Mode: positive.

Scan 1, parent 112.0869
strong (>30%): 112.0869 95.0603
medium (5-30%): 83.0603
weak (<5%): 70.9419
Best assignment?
The ion is C5H10N3+. Class: Organonitrogen compounds. Confidence 1.00. Observed at 182 s.
Peak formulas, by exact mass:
  83.0603 = C4H7N2+ loss of CH3N
  95.0603 = C5H7N2+ loss of NH3
  112.0869 = precursor

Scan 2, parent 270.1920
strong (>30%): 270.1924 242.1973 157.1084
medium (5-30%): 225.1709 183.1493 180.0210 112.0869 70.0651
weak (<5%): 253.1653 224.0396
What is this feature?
Tentative composition C12H24N5O2+. Class: Carboxylic acids and derivatives. Confidence 0.83. Observed at 185 s.
Peak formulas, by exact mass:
  70.0651 = C4H8N+
  112.0869 = C5H10N3+
  157.1084 = C6H13N4O+
  183.1493 = C10H19N2O+ loss of C2H5N3O
  225.1709 = C11H21N4O+ loss of CH3NO
  242.1973 = C11H24N5O+ loss of CO
  253.1653 = C12H21N4O2+ loss of NH3
  270.1924 = precursor

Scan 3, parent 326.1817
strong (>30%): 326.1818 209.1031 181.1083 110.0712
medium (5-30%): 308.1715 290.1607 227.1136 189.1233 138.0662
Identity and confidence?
C14H24N5O4+; most likely C14H23N5O4 as [M+H]+. No structure assigned. Class: Polypeptides. Confidence 0.99. Observed at 187 s.
Peak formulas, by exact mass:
  110.0712 = C5H8N3+
  138.0662 = C6H8N3O+
  181.1083 = C8H13N4O+
  189.1233 = C8H17N2O3+
  209.1031 = C9H13N4O2+
  227.1136 = C9H15N4O3+ loss of C5H9NO
  290.1607 = C14H20N5O2+ loss of 2 H2O
  308.1715 = C14H22N5O3+ loss of H2O
  326.1818 = precursor
Candidates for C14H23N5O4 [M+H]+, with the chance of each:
  CC(NC(=O)C(N)Cc1cnc[nH]1)C(=O)NC(C(=O)O)C(C)C (0.45)
  none of these (0.55)

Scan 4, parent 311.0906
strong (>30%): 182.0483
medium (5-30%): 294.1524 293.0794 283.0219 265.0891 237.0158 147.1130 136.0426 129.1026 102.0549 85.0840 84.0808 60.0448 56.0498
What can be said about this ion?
C10H19N2O7S+; most likely C10H18N2O7S as [M+H]+. No structure assigned. Class: Carboxylic acids and derivatives. Confidence 0.95. Observed at 192 s.
Peak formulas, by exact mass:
  56.0498 = C3H6N+
  60.0448 = C2H6NO+
  84.0808 = C5H10N+
  102.0549 = C4H8NO2+
  129.1026 = C6H13N2O+
  136.0426 = C4H10NO2S+
  147.1130 = C6H15N2O2+
  182.0483 = C5H12NO4S+
  293.0794 = C10H17N2O6S+ loss of H2O
Candidates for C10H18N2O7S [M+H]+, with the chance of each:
  CS(=O)(=O)CCC(NC(=O)CCC(N)C(=O)O)C(=O)O (in silico) (0.06)
  CC(=O)NC(CO)C(=O)NC(CCS(C)(=O)=O)C(=O)O (in silico) (0.05)
  none of these (0.89)

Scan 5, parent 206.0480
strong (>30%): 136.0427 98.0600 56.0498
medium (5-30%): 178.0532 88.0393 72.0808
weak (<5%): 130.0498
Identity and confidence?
The ion is C7H12NO4S+. Class: Carboxylic acids and derivatives. Confidence 1.00. Observed at 193 s.
Peak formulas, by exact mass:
  56.0498 = C3H6N+
  72.0808 = C4H10N+
  88.0393 = C3H6NO2+
  98.0600 = C5H8NO+
  130.0498 = C5H8NO3+ loss of C2H4OS
  136.0427 = C4H10NO2S+ loss of C3H2O2
  178.0532 = C6H12NO3S+ loss of CO

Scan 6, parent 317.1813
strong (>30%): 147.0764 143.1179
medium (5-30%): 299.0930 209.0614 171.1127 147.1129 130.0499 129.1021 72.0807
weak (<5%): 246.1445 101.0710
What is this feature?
C13H25N4O5+; most likely C13H24N4O5 as [M+H]+. No structure assigned. Confidence 0.95. Observed at 195 s.
Peak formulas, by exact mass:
  72.0807 = C4H10N+
  101.0710 = C4H9N2O+
  129.1021 = C6H13N2O+
  130.0499 = C5H8NO3+
  143.1179 = C7H15N2O+
  147.0764 = C5H11N2O3+
  147.1129 = C6H15N2O2+
  171.1127 = C8H15N2O2+
  246.1445 = C10H20N3O4+ loss of C3H5NO
Candidates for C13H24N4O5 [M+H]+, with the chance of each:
  Gly-Leu-Gln, CC(C)CC(NC(=O)CN)C(=O)NC(CCC(N)=O)C(=O)O (0.08)
  Gly-Ile-Gln, CCC(C)C(NC(=O)CN)C(=O)NC(CCC(N)=O)C(=O)O (0.08)
  none of these (0.84)

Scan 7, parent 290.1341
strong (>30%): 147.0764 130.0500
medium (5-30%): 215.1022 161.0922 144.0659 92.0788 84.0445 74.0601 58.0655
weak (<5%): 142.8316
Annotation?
C11H20N3O6+; most likely C11H19N3O6 as [M+H]+. No structure assigned. Class: Carboxylic acids and derivatives. Confidence 0.92. Observed at 198 s.
Peak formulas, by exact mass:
  58.0655 = C3H8N+
  74.0601 = C3H8NO+
  84.0445 = C4H6NO+
  130.0500 = C5H8NO3+
  144.0659 = C6H10NO3+
  147.0764 = C5H11N2O3+
  161.0922 = C6H13N2O3+
  215.1022 = C9H15N2O4+ loss of C2H5NO2

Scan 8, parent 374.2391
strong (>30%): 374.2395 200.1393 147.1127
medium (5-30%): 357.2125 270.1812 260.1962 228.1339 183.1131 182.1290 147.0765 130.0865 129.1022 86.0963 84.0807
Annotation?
C16H32N5O5+; most likely C16H31N5O5 as [M+H]+. No structure assigned. Confidence 1.00. Observed at 199 s.
Peak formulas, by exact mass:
  84.0807 = C5H10N+
  86.0963 = C5H12N+
  129.1022 = C6H13N2O+
  130.0865 = C6H12NO2+
  147.0765 = C5H11N2O3+
  147.1127 = C6H15N2O2+
  182.1290 = C9H16N3O+
  183.1131 = C9H15N2O2+
  200.1393 = C9H18N3O2+
  228.1339 = C10H18N3O3+
  260.1962 = C12H26N3O3+
  270.1812 = C13H24N3O3+
  357.2125 = C16H29N4O5+ loss of NH3
  374.2395 = precursor
Candidates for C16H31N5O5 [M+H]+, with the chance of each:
  asparagylleucyllysine, CC(C)CC(NC(=O)C(N)CC(N)=O)C(=O)NC(CCCCN)C(=O)O (0.06)
  asparagylisoleucyllysine, CCC(C)C(NC(=O)C(N)CC(N)=O)C(=O)NC(CCCCN)C(=O)O (0.04)
  none of these (0.90)

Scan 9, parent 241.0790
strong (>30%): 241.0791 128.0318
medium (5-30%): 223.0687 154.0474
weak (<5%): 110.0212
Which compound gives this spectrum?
C8H14N2NaO5+; most likely C8H14N2O5 as [M+Na]+. No structure assigned. Confidence 0.92. Observed at 200 s.
Peak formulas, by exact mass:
  110.0212 = C3H5NNaO2+
  128.0318 = C3H7NNaO3+
  154.0474 = C5H9NNaO3+ loss of C3H5NO2
  223.0687 = C8H12N2NaO4+ loss of H2O
  241.0791 = precursor

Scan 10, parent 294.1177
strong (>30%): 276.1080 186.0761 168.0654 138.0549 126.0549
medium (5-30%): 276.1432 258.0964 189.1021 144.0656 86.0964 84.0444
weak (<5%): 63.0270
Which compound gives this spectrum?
Neutral formula C11H19NO8 ([M+H]+); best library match N-Acetylmuramic Acid, SMILES C(C)(=O)NC1C(O)OC(CO)C(O)C1OC(C)C(=O)O. Regioisomers cannot be ruled out by MS2. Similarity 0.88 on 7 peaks. Observed at 202 s.
Peak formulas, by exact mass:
  84.0444 = C4H6NO+
  126.0549 = C6H8NO2+
  138.0549 = C7H8NO2+
  144.0656 = C6H10NO3+
  168.0654 = C8H10NO3+
  186.0761 = C8H12NO4+
  276.1080 = C11H18NO7+ loss of H2O

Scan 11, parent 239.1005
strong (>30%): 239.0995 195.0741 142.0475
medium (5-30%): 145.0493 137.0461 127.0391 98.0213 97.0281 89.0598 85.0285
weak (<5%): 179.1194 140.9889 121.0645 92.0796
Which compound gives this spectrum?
C9H16N2NaO4+; most likely C9H16N2O4 as [M+Na]+. No structure assigned. Confidence 0.94. Observed at 208 s.
Peak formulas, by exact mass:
  85.0285 = C4H5O2+
  89.0598 = C4H9O2+
  97.0281 = C5H5O2+
  98.0213 = C2H5NNaO2+
  121.0645 = C8H9O+
  127.0391 = C6H7O3+
  142.0475 = C4H9NNaO3+ loss of C5H7NO
  145.0493 = C6H9O4+ loss of C3H7N2Na
  195.0741 = C7H12N2NaO3+ loss of C2H4O
  239.0995 = precursor
Candidates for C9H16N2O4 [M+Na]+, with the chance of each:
  H-thr-pro-oh, CC(O)C(N)C(=O)N1CCCC1C(=O)O (0.43)
  prolylthreonine, CC(O)C(NC(=O)C1CCCN1)C(=O)O (0.07)
  none of these (0.50)

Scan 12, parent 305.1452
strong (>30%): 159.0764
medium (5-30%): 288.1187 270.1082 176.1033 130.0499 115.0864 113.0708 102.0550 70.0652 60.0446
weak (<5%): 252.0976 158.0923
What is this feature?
C11H21N4O6+; most likely C11H20N4O6 as [M+H]+. No structure assigned. Class: Carboxylic acids and derivatives. Confidence 0.99. Observed at 211 s.
Peak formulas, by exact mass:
  60.0446 = C2H6NO+
  70.0652 = C4H8N+
  102.0550 = C4H8NO2+
  113.0708 = C5H9N2O+
  115.0864 = C5H11N2O+
  130.0499 = C5H8NO3+
  158.0923 = C6H12N3O2+
  159.0764 = C6H11N2O3+
  176.1033 = C6H14N3O3+
  252.0976 = C11H14N3O4+ loss of 2 H2O + NH3
  270.1082 = C11H16N3O5+ loss of H2O + NH3
  288.1187 = C11H18N3O6+ loss of NH3
Candidates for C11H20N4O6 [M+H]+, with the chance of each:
  CC(=O)NC(CO)C(=O)NC(CCCNC(N)=O)C(=O)O (in silico) (0.15)
  gamma-glutamylcitrulline, NC(=O)NCCCC(NC(=O)CCC(N)C(=O)O)C(=O)O (0.07)
  none of these (0.78)

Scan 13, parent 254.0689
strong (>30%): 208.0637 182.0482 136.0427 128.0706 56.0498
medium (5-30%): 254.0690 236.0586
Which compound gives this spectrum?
C8H16NO6S+; most likely C8H15NO6S as [M+H]+. No structure assigned. Class: Carboxylic acids and derivatives. Confidence 0.99. Observed at 212 s.
Peak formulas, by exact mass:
  56.0498 = C3H6N+
  128.0706 = C6H10NO2+
  136.0427 = C4H10NO2S+
  182.0482 = C5H12NO4S+ loss of C3H4O2
  208.0637 = C7H14NO4S+ loss of CH2O2
  236.0586 = C8H14NO5S+ loss of H2O
  254.0690 = precursor
Candidates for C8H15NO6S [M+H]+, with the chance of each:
  CC(O)C(=O)NC(CCS(C)(=O)=O)C(=O)O (in silico) (0.21)
  none of these (0.79)

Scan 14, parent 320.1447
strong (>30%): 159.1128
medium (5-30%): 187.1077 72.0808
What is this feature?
C12H22N3O7+; most likely C12H21N3O7 as [M+H]+. No structure assigned. Confidence 1.00. Observed at 217 s.
Peak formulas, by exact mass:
  72.0808 = C4H10N+
  159.1128 = C7H15N2O2+
  187.1077 = C8H15N2O3+
Candidates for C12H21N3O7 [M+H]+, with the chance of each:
  Ser-Val-Asp, CC(C)C(NC(=O)C(N)CO)C(=O)NC(CC(=O)O)C(=O)O (0.44)
  none of these (0.56)

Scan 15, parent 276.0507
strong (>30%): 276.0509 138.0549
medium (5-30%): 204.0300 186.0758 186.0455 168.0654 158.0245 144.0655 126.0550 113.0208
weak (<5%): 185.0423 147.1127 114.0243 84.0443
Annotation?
C8H15NNaO6S+; most likely C8H15NO6S as [M+Na]+. No structure assigned. Class: Carboxylic acids and derivatives. This ion alone may not settle the call. Confidence 0.92. Observed at 217 s.
Peak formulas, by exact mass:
  84.0443 = C4H6NO+
  113.0208 = C3H6NaO3+
  126.0550 = C6H8NO2+
  138.0549 = C7H8NO2+
  144.0655 = C6H10NO3+
  158.0245 = C4H9NNaO2S+
  168.0654 = C8H10NO3+
  185.0423 = C6H10NaO5+ loss of C2H5NOS
  186.0758 = C8H12NO4+ loss of H3NaO2S
  204.0300 = C5H11NNaO4S+ loss of C3H4O2
  276.0509 = precursor

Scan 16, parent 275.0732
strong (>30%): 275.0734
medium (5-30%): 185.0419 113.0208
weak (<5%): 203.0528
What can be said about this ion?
C9H16NaO8+; most likely C9H16O8 as [M+Na]+. No structure assigned. Confidence 0.99. Observed at 221 s.
Peak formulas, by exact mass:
  113.0208 = C3H6NaO3+
  185.0419 = C6H10NaO5+ loss of C3H6O3
  203.0528 = C6H12NaO6+ loss of C3H4O2
  275.0734 = precursor

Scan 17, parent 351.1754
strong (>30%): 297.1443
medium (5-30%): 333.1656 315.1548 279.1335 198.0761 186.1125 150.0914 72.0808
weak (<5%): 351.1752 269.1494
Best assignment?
C14H27N2O8+; most likely C14H26N2O8 as [M+H]+. No structure assigned. Class: Carboxylic acids and derivatives. Confidence 0.86. Observed at 221 s.
Peak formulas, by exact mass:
  72.0808 = C4H10N+
  150.0914 = C9H12NO+
  186.1125 = C9H16NO3+
  269.1494 = C13H21N2O4+ loss of CH6O4
  279.1335 = C14H19N2O4+ loss of H8O4
  297.1443 = C14H21N2O5+ loss of 3 H2O
  315.1548 = C14H23N2O6+ loss of 2 H2O
  333.1656 = C14H25N2O7+ loss of H2O
  351.1752 = precursor

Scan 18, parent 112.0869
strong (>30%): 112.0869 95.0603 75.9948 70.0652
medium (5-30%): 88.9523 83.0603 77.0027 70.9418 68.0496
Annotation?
The ion is C5H10N3+. Confidence 1.00. Observed at 228 s.
Peak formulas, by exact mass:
  68.0496 = C4H6N+ loss of CH4N2
  70.0652 = C4H8N+ loss of CH2N2
  83.0603 = C4H7N2+ loss of CH3N
  95.0603 = C5H7N2+ loss of NH3
  112.0869 = precursor
Candidates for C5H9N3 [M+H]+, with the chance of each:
  2,5-dihydropyrrole-1-carboximidamide, N=C(N)N1CC=CC1 (0.11)
  pyrrolidin-2-ylcyanamide, N#CNC1CCCN1 (0.11)
  none of these (0.78)

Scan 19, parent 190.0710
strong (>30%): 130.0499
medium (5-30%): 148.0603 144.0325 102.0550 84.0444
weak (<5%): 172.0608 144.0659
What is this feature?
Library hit: N-acetyl-dl-glutamic acid; C7H11NO5; [M+H]+; CC(O)=NC(CCC(=O)O)C(=O)O. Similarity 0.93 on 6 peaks. Observed at 228 s.
Peak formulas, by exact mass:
  84.0444 = C4H6NO+
  102.0550 = C4H8NO2+ loss of C3H4O3
  130.0499 = C5H8NO3+ from *CC(N=C(C)O)C(=O)O
  144.0659 = C6H10NO3+ loss of CH2O2
  148.0603 = C5H10NO4+ loss of C2H2O
  172.0608 = C7H10NO4+ loss of H2O

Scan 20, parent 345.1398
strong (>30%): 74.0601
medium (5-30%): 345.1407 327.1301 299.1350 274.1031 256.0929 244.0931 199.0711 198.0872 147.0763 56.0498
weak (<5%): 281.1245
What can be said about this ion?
The ion is C13H21N4O7+. Confidence 0.98. Observed at 231 s.
Peak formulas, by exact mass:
  56.0498 = C3H6N+
  74.0601 = C3H8NO+
  147.0763 = C5H11N2O3+
  198.0872 = C8H12N3O3+
  199.0711 = C8H11N2O4+
  244.0931 = C9H14N3O5+
  256.0929 = C10H14N3O5+ loss of C3H7NO2
  274.1031 = C10H16N3O6+ loss of C3H5NO
  281.1245 = C12H17N4O4+ loss of CH2O2 + H2O
  299.1350 = C12H19N4O5+ loss of CH2O2
  327.1301 = C13H19N4O6+ loss of H2O
  345.1407 = precursor

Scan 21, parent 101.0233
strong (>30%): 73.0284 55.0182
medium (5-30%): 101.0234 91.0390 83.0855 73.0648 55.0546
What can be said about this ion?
The ion is C4H5O3+. Confidence 1.00. Observed at 233 s.
Peak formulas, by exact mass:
  55.0182 = C3H3O+ loss of CH2O2
  73.0284 = C3H5O2+ loss of CO
  101.0234 = precursor
Candidates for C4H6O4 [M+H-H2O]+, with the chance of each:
  Succinic acid, O=C(O)CCC(=O)O (0.30)
  Methylmalonic acid, CC(C(=O)O)C(=O)O (0.06)
  none of these (0.64)

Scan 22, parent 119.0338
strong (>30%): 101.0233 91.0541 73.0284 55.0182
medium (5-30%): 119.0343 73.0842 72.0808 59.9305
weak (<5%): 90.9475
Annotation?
C4H7O4+; most likely C4H6O4 as [M+H]+. No structure assigned. Confidence 0.86. Observed at 236 s.
Peak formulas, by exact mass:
  55.0182 = C3H3O+ loss of CH2O2 + H2O
  73.0284 = C3H5O2+ loss of CH2O2
  101.0233 = C4H5O3+ loss of H2O
  119.0343 = precursor

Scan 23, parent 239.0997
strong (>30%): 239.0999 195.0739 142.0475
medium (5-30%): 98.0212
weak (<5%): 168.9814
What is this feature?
C9H16N2NaO4+; most likely C9H16N2O4 as [M+Na]+. No structure assigned. Class: Carboxylic acids and derivatives. Confidence 0.99. Observed at 237 s.
Peak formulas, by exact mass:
  98.0212 = C2H5NNaO2+
  142.0475 = C4H9NNaO3+ loss of C5H7NO
  195.0739 = C7H12N2NaO3+ loss of C2H4O
  239.0999 = precursor
Candidates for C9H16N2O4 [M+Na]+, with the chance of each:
  H-thr-pro-oh, CC(O)C(N)C(=O)N1CCCC1C(=O)O (0.45)
  prolylthreonine, CC(O)C(NC(=O)C1CCCN1)C(=O)O (0.07)
  none of these (0.48)

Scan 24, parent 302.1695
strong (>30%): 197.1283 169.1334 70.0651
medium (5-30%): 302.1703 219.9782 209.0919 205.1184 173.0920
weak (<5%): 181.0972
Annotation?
C13H24N3O5+; most likely C13H23N3O5 as [M+H]+. No structure assigned. Confidence 0.98. Observed at 238 s.
Peak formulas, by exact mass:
  70.0651 = C4H8N+
  169.1334 = C9H17N2O+
  173.0920 = C7H13N2O3+
  181.0972 = C9H13N2O2+
  197.1283 = C10H17N2O2+
  205.1184 = C8H17N2O4+ loss of C5H7NO
  209.0919 = C10H13N2O3+ loss of C3H11NO2
  302.1703 = precursor
Candidates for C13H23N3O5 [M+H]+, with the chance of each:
  Pro-Val-Ser, CC(C)C(NC(=O)C1CCCN1)C(=O)NC(CO)C(=O)O (0.50)
  none of these (0.50)

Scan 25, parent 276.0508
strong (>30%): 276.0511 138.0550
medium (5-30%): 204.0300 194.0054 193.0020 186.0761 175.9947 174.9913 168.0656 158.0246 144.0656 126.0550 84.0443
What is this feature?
C8H15NNaO6S+; most likely C8H15NO6S as [M+Na]+. No structure assigned. Class: Carboxylic acids and derivatives. This ion alone may not settle the call. Confidence 0.91. Observed at 238 s.
Peak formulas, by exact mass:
  84.0443 = C4H6NO+
  126.0550 = C6H8NO2+
  138.0550 = C7H8NO2+
  144.0656 = C6H10NO3+
  158.0246 = C4H9NNaO2S+
  168.0656 = C8H10NO3+
  186.0761 = C8H12NO4+ loss of H3NaO2S
  204.0300 = C5H11NNaO4S+ loss of C3H4O2
  276.0511 = precursor

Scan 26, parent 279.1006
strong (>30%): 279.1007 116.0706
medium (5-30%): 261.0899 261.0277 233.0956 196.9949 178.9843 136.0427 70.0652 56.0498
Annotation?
C10H19N2O5S+; most likely C10H18N2O5S as [M+H]+. No structure assigned. Class: Carboxylic acids and derivatives. Confidence 0.99. Observed at 240 s.
Peak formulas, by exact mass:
  56.0498 = C3H6N+
  70.0652 = C4H8N+
  116.0706 = C5H10NO2+
  136.0427 = C4H10NO2S+
  233.0956 = C9H17N2O3S+ loss of CH2O2
  261.0899 = C10H17N2O4S+ loss of H2O
  279.1007 = precursor
Candidates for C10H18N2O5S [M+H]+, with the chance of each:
  CS(=O)(=O)CCC(N)C(=O)N1CCCC1C(=O)O (in silico) (0.19)
  none of these (0.81)

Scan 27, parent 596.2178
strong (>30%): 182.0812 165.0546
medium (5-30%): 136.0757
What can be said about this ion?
Formula only (level 4): ion C24H38NO16+; adduct uncertain. Observed at 245 s.
Peak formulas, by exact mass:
  165.0546 = C9H9O3+
  182.0812 = C9H12NO3+

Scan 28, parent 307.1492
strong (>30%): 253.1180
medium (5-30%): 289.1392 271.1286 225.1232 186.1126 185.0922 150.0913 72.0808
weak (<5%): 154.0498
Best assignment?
C12H23N2O7+; most likely C12H22N2O7 as [M+H]+. No structure assigned. Class: Carboxylic acids and derivatives. Confidence 0.97. Observed at 245 s.
Peak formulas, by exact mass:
  72.0808 = C4H10N+
  150.0913 = C9H12NO+
  154.0498 = C7H8NO3+
  185.0922 = C8H13N2O3+
  186.1126 = C9H16NO3+
  225.1232 = C11H17N2O3+ loss of CH6O4
  253.1180 = C12H17N2O4+ loss of 3 H2O
  271.1286 = C12H19N2O5+ loss of 2 H2O
  289.1392 = C12H21N2O6+ loss of H2O

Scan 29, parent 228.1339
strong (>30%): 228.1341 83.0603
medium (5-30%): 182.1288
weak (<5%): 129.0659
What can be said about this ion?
Tentative composition C10H18N3O3+. Class: Carboxylic acids and derivatives. Confidence 0.83. Observed at 250 s.
Peak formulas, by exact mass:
  83.0603 = C4H7N2+
  129.0659 = C5H9N2O2+ loss of C5H9NO
  182.1288 = C9H16N3O+ loss of CH2O2
  228.1341 = precursor

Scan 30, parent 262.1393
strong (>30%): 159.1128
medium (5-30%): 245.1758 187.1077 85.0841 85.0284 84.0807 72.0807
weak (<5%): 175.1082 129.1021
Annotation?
C10H20N3O5+; most likely C10H19N3O5 as [M+H]+. No structure assigned. Class: Carboxylic acids and derivatives. Confidence 0.98. Observed at 251 s.
Peak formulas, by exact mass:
  72.0807 = C4H10N+
  84.0807 = C5H10N+
  85.0284 = C4H5O2+
  129.1021 = C6H13N2O+
  159.1128 = C7H15N2O2+
  175.1082 = C7H15N2O3+ loss of C3H5NO2
  187.1077 = C8H15N2O3+ loss of C2H5NO2
Candidates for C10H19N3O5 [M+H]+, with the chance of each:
  Ser-Val-Gly, CC(C)C(NC(=O)C(N)CO)C(=O)NCC(=O)O (0.41)
  none of these (0.59)

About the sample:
Organism or sample type: Homo sapiens
Method: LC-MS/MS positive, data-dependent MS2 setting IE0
Material: vaginal fluid
Study: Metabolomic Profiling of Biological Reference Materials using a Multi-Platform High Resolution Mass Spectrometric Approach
Keywords: Metabolomics, Biofluid
